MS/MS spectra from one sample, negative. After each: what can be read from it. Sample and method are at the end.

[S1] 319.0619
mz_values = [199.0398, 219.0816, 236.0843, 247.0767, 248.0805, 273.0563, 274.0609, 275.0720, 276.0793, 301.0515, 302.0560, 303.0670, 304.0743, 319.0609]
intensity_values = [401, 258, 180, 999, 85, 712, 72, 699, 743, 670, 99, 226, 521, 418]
ion = ["C12H7O3- (C7H4O2 lost)", "C16H11O- (C3O4 lost)", "", "C17H11O2- (C2O3 lost)", "", "", "", "C18H11O3- (CO2 lost)", "", "", "", "", "", "C19H11O5- precursor"]
-> Ion formula C19H11O5-; adduct and structure open. Confidence 0.93. CE 27.5.

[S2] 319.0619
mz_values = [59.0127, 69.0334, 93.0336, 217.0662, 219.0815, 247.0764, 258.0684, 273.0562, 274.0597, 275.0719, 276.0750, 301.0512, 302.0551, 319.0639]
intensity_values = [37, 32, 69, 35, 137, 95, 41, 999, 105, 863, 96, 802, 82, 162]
ion = ["", "", "", "", "C16H11O- (C3O4 lost)", "C17H11O2- (C2O3 lost)", "", "", "", "C18H11O3- (CO2 lost)", "", "", "", "C19H11O5- precursor"]
-> Ion formula C19H11O5-; adduct and structure open. Confidence 0.93. CE 27.5.

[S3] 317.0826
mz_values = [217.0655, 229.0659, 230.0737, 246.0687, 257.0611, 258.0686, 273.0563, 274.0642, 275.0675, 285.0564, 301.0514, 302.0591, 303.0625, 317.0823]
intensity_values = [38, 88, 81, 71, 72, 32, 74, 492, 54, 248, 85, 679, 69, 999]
ion = ["C16H9O- (C4H4O3 lost)", "C17H9O- (C3H4O3 lost)", "C17H10O-•", "C17H10O2-•", "", "", "", "C18H10O3-•", "", "", "", "C19H10O4-•", "", "C20H13O4- precursor"]
-> Ion formula C20H13O4-; adduct and structure open. Confidence 1.00. CE 27.5.

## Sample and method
Source given for the study: Musa balbisiana
MS platform: Q Exactive
Data set: Reference metabolome of Musa balbisiana, several tissues, redundant spectra removed
